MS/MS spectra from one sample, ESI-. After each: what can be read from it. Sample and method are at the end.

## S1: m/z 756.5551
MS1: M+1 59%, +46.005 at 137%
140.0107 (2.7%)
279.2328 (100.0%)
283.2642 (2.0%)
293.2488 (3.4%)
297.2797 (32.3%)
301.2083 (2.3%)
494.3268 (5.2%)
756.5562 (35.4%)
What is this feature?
[M-H]- of PE 18:2_19:0, C42H80NO8P (rule-based lipid annotation). Chain lengths come from the fragments; sn-positions and double-bond positions are open. Eluted at 11.0 min. Collision energy 25.

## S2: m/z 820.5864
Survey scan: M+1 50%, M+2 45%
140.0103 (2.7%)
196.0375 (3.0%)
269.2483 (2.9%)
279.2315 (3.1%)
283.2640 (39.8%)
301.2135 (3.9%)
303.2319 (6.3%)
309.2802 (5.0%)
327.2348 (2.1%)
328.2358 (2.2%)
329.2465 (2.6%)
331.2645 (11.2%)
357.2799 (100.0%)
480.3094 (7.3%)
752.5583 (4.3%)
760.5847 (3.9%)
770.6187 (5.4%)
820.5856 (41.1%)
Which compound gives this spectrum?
Fragments are those of a phosphatidylethanolamine. Mass fits PE 18:0_24:5, C47H84NO8P, as [M-H]-. Eluted at 11.0 min. Collision energy 25.

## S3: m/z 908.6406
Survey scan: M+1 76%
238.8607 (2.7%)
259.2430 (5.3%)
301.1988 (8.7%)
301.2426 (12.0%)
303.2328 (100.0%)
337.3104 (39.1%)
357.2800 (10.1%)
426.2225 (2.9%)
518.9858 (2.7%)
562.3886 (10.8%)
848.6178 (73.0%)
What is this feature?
Peaks explained: 848.6178 C49H87NO8P-, 562.3886 C29H57NO7P-, 337.3104 C22H41O2-, 303.2328 C20H31O2-. Level 3: PC 20:4_22:1 | C50H90NO8P | [M+HCOO]-. Eluted at 10.9 min. Collision energy 25.

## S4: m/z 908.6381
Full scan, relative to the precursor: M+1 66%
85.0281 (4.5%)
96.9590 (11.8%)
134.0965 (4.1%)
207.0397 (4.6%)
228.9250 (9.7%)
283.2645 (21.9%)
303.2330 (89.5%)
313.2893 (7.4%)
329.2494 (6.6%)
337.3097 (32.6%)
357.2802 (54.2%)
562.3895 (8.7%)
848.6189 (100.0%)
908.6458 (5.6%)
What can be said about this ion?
Main product ions: 848.6189 C49H87NO8P-, 357.2802 C24H37O2-, 303.2330 C20H31O2-. Level 3: PC 42:5 | C50H90NO8P | [M+HCOO]-. Only the total of carbons and double bonds is known. Eluted at 11.0 min. Collision energy 25.

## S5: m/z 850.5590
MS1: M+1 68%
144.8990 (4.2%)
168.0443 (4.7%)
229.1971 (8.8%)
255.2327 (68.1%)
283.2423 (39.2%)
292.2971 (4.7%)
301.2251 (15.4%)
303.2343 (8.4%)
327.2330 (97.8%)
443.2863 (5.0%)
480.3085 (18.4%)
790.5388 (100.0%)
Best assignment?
Level 3: PC 16:0_22:6 | C46H80NO8P | [M+HCOO]-. Eluted at 10.9 min. Collision energy 25.

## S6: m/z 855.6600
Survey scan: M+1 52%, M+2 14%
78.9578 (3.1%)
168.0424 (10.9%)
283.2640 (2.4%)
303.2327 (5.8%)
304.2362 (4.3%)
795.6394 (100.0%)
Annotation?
Lipid: SM 42:3;O2 (C47H91N2O6P, [M+HCOO]-). Sum composition; the individual chains are not resolved. Eluted at 10.9 min. Collision energy 25.

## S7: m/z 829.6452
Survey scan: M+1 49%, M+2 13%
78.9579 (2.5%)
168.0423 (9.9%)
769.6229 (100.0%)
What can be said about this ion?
Assigned ions: 769.6229 C44H86N2O6P-, 168.0423 C4H11NO4P-. Lipid SM 40:2;O2 (C45H89N2O6P, [M+HCOO]-); chains and positions are not fixed. Eluted at 11.0 min. Collision energy 25.

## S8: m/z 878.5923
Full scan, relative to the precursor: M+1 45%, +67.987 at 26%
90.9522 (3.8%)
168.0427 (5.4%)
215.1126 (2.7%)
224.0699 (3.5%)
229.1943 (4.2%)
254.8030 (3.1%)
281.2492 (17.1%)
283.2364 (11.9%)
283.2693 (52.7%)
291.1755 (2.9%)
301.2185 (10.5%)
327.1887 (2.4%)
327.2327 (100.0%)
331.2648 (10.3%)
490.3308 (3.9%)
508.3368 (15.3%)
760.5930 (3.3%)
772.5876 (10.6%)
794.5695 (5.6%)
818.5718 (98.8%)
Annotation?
Fragments: 818.5718 C47H81NO8P-, 331.2648 C22H35O2-, 327.2327 C22H31O2-, 281.2492 C18H33O2-. C49H85NO10P-; most likely C48H84NO8P as [M+HCOO]-. No structure assigned. Likely class: Glycerophospholipids. Eluted at 10.9 min. Collision energy 25.

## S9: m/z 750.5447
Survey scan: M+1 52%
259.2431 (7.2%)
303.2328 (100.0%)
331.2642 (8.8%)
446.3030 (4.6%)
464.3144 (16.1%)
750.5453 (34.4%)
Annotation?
C43H77NO7P-; most likely C43H78NO7P as [M-H]-. No structure assigned. Eluted at 11.0 min. Collision energy 25.

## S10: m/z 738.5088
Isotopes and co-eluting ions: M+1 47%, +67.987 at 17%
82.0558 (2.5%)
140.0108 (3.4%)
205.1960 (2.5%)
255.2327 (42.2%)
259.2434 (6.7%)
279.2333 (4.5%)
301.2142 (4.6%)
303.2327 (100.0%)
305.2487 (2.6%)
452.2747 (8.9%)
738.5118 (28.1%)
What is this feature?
PE 16:0_20:4, C41H74NO8P, [M-H]-; phosphatidylethanolamine by its class-specific fragments. Chain lengths come from the fragments; sn-positions and double-bond positions are open. Eluted at 11.0 min. Collision energy 25.

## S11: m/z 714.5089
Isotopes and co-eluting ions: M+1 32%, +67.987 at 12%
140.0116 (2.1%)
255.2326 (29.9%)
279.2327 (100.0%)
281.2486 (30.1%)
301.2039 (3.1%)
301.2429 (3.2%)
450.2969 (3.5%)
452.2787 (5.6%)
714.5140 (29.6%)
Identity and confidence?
Main product ions: 281.2486 C18H33O2-, 279.2327 C18H31O2-. Lipid: PE 16:0_18:2 (C39H74NO8P, [M-H]-). Chain lengths come from the fragments; sn-positions and double-bond positions are open. Eluted at 11.0 min. Collision energy 25.

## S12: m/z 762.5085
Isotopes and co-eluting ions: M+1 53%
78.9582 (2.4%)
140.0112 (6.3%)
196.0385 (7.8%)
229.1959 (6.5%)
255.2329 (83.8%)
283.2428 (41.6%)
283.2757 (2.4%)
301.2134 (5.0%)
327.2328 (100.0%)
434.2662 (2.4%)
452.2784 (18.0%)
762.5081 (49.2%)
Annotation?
Level 3: PE 16:0_22:6 | C43H74NO8P | [M-H]-. Eluted at 11.0 min. Collision energy 25.

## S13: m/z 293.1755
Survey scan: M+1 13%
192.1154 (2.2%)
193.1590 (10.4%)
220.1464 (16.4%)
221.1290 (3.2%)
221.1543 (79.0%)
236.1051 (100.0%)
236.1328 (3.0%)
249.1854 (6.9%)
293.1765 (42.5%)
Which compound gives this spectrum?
C17H25O4-; most likely C17H26O4 as [M-H]-. No structure assigned. Eluted at 11.0 min. Collision energy 25.
Ranked candidates for C17H26O4 [M-H]-: CC(C)(C)C1=CC(O)(CCC(=O)O)C=C(C(C)(C)C)C1=O, p=0.36; CCOC(=O)C1=CC(O)(C(C)(C)C)C(=O)C(C(C)(C)C)=C1, p=0.04; (3,5-ditert-butyl-4-hydroxyphenyl) 3-hydroxypropanoate, CC(C)(C)c1cc(OC(=O)CCO)cc(C(C)(C)C)c1O, p=0.04; none of these, p=0.56

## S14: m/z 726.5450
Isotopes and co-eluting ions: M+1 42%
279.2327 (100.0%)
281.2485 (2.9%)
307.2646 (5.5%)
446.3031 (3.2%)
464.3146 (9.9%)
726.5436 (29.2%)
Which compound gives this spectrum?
Main product ions: 464.3146 C23H47NO6P-, 279.2327 C18H31O2-. C41H77NO7P-; most likely C41H78NO7P as [M-H]-. No structure assigned. Likely class: Glycerophospholipids. Eluted at 11.1 min. Collision energy 25.

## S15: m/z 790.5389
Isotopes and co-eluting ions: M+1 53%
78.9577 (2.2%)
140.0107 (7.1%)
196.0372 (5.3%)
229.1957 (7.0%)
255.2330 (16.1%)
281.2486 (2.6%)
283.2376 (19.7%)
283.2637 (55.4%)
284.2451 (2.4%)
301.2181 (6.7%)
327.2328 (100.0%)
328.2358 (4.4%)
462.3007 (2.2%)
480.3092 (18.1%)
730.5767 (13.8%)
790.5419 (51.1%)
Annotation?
Head-group and chain ions give phosphatidylethanolamine: PE 18:0_22:6, C45H78NO8P, [M-H]-. Chain lengths come from the fragments; sn-positions and double-bond positions are open. Eluted at 10.9 min. Collision energy 25.

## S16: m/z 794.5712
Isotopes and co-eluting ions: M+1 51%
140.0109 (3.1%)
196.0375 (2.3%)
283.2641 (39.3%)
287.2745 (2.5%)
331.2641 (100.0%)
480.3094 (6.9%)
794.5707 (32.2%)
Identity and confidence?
Peaks explained: 480.3094 C23H47NO7P-, 331.2641 C22H35O2-, 283.2641 C18H35O2-. PE 18:0_22:4, C45H82NO8P, [M-H]-; phosphatidylethanolamine by its class-specific fragments. Chain lengths come from the fragments; sn-positions and double-bond positions are open. Eluted at 10.9 min. Collision energy 25.

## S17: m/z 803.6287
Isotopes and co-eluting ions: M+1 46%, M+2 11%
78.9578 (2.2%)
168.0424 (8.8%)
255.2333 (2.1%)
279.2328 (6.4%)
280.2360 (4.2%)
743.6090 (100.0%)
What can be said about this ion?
Fragment formulas: 279.2328 C18H31O2-, 168.0424 C4H11NO4P-. Lipid: SM 38:1;O2 (C43H87N2O6P, [M+HCOO]-). Eluted at 11.0 min. Collision energy 25.

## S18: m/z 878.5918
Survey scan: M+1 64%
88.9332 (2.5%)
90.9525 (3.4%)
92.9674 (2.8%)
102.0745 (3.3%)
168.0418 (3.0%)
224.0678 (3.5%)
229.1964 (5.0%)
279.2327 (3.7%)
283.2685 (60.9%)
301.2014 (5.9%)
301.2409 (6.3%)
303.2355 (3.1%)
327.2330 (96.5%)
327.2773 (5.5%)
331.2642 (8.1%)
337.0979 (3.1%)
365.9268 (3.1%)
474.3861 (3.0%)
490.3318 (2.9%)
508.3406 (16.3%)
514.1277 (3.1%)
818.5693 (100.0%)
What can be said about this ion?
C49H85NO10P-; most likely C48H84NO8P as [M+HCOO]-. No structure assigned. Likely class: Glycerophospholipids. Eluted at 11.0 min. Collision energy 25.

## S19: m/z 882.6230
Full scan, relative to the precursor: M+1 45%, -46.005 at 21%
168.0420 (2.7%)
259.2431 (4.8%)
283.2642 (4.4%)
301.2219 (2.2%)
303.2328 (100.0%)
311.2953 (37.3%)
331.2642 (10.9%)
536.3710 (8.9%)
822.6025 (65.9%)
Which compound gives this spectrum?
Assigned ions: 822.6025 C47H85NO8P-, 331.2642 C22H35O2-, 311.2953 C20H39O2-, 303.2328 C20H31O2-. Level 3: PC 20:0_20:4 | C48H88NO8P | [M+HCOO]-. Double-bond positions are not determined. Eluted at 10.9 min. Collision energy 25.

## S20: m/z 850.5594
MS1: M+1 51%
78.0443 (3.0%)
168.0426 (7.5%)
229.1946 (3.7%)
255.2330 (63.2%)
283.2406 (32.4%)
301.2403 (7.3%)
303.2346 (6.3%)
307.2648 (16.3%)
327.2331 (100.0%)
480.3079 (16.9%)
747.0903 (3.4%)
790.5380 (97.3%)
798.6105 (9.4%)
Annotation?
phosphatidylcholine; PC 16:0_22:6; C46H80NO8P; [M+HCOO]-. Eluted at 11.0 min. Collision energy 25.

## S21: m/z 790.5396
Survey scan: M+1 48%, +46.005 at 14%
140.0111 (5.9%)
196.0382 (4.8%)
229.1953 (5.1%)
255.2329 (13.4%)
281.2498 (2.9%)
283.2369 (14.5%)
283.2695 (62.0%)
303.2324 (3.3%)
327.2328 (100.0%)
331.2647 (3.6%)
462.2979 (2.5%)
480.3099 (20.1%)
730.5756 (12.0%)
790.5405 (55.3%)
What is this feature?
C45H77NO8P-; most likely C45H78NO8P as [M-H]-. No structure assigned. Likely class: Glycerophospholipids. Eluted at 11.0 min. Collision energy 25.

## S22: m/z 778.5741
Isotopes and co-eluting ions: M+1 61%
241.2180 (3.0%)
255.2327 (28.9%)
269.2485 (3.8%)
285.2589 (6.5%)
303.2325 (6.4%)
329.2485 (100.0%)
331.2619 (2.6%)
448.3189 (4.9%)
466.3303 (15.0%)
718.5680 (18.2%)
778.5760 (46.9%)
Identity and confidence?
Composition C45H81NO7P-; not identified further. Likely class: Glycerophospholipids. Eluted at 10.9 min. Collision energy 25.

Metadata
Species: Mus musculus
Acquired on: Thermo Q Exactive Plus Orbitrap
Preparation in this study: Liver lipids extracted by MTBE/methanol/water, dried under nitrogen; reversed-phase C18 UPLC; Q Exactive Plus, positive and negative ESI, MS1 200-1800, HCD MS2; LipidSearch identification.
Treatment: 24 h fasting then N-acetylcysteine
Genotype: wild type
Material: liver
Method: negative mode, reversed phase C18
Time: 3 h NAC
Title: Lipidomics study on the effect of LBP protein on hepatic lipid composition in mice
